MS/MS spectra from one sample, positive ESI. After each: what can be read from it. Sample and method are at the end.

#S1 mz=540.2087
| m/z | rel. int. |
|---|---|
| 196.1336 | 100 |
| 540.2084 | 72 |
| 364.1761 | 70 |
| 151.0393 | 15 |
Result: C25H34NO12+; most likely C25H33NO12 as [M+H]+. No structure assigned. CE 25.
Annotated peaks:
- 540.2084 precursor
- 364.1761 C19H26NO6+
- 196.1336 C11H18NO2+
- 151.0393 C8H7O3+

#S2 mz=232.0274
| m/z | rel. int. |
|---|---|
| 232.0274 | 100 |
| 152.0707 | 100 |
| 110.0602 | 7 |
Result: C8H9NO5S, seen as [M+H]+; assigned to Paracetamol sulfate, CC(=O)Nc1ccc(OS(=O)(=O)O)cc1. CE 15.
Ranked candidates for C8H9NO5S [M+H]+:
- 0.90 Paracetamol sulfate, CC(=O)Nc1ccc(OS(=O)(=O)O)cc1
- 0.10 something else
Annotated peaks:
- 232.0274 precursor
- 152.0707 C8H10NO2+ (piece *Oc1ccc(NC(C)=O)cc1)
- 110.0602 C6H8NO+

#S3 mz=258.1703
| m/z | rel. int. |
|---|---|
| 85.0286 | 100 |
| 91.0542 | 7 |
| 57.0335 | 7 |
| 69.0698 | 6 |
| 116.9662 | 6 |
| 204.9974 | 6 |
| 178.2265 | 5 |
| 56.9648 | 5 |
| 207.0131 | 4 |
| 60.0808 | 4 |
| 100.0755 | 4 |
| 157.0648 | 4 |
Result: Composition C13H24NO4+; not identified further. Likely class: Fatty Acyls. CE 60.
Annotated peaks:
- 100.0755 C5H10NO+
- 91.0542 C7H7+
- 85.0286 C4H5O2+
- 69.0698 C5H9+
- 60.0808 C3H10N+
- 57.0335 C3H5O+

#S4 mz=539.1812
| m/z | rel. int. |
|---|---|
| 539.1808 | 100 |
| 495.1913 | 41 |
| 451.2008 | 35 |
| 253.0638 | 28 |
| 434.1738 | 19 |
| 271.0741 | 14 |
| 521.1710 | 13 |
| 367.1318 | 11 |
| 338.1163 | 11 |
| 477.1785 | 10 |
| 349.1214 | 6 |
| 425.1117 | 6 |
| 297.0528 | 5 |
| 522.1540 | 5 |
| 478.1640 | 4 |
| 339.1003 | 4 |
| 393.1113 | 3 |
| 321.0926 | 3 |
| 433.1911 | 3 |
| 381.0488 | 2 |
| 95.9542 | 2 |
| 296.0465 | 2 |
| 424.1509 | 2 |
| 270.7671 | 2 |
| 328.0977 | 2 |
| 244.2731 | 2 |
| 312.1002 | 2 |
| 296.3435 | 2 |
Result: Best formula C24H23FN8O6 as [M+H]+; not identified further. CE 15.
Annotated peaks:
- 539.1808 precursor
- 522.1540 C24H21FN7O6+ loss of NH3
- 521.1710 C24H22FN8O5+ loss of H2O
- 495.1913 C23H24FN8O4+ loss of CO2
- 478.1640 C23H21FN7O4+ loss of CH3NO2
- 451.2008 C22H24FN8O2+ loss of C2O4
- 434.1738 C22H21FN7O2+
- 433.1911 C22H22FN8O+
- 393.1113 C19H14FN6O3+
- 349.1214 C18H14FN6O+

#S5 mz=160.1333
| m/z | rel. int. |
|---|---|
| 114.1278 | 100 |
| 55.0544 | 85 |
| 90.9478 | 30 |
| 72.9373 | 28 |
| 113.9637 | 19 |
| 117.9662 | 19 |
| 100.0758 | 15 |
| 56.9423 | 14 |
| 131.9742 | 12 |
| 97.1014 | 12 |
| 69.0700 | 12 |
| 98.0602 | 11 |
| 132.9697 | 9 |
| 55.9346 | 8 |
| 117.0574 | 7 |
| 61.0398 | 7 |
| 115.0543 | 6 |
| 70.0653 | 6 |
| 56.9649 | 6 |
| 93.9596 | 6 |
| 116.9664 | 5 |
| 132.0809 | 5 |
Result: Composition C8H18NO2+; not identified further. CE 40.
Annotated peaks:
- 114.1278 C7H16N+ loss of CH2O2
- 100.0758 C5H10NO+ loss of C3H8O
- 98.0602 C5H8NO+ loss of C3H10O
- 97.1014 C7H13+ loss of CH5NO2
- 70.0653 C4H8N+ loss of C4H10O2
- 69.0700 C5H9+ loss of C3H9NO2
- 55.0544 C4H7+

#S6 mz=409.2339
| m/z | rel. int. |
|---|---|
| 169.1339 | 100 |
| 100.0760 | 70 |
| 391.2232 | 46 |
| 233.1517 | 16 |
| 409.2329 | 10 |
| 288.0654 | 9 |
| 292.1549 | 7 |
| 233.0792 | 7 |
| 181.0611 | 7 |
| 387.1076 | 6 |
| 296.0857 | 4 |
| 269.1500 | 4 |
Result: Formula C21H32N2O6 ([M+H]+), rings plus double bonds: 7. No structure assigned. CE 30.
Annotated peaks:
- 409.2329 precursor
- 391.2232 C21H31N2O5+ loss of H2O
- 292.1549 C16H22NO4+
- 269.1500 C13H21N2O4+
- 181.0611 C8H9N2O3+
- 169.1339 C9H17N2O+
- 100.0760 C5H10NO+

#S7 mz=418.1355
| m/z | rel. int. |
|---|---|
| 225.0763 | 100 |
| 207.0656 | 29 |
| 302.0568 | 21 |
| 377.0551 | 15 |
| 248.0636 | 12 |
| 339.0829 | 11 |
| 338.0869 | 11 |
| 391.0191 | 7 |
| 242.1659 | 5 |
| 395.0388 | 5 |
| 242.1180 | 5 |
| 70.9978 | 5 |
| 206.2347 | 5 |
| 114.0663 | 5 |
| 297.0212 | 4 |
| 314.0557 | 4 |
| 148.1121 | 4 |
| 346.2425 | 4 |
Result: C17H24NO11+; most likely C17H20O11 as [M+NH4]+. No structure assigned. CE 15.
Annotated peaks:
- 338.0869 C15H16NO8+ loss of C2H8O3
- 242.1180 C15H16NO2+
- 225.0763 C11H13O5+
- 207.0656 C11H11O4+

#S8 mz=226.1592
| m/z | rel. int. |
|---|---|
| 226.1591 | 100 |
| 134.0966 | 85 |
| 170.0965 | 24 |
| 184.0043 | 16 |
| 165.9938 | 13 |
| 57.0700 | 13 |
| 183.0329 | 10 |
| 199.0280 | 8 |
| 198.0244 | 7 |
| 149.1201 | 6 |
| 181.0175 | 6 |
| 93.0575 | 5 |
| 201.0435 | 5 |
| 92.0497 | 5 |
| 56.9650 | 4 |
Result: Composition C16H20N+; not identified further. CE 40.
Annotated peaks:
- 226.1591 precursor
- 170.0965 C12H12N+ loss of C4H8
- 134.0966 C9H12N+ loss of C7H8
- 92.0497 C6H6N+
- 57.0700 C4H9+

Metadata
Species named by the depositors: Homo sapiens
Project: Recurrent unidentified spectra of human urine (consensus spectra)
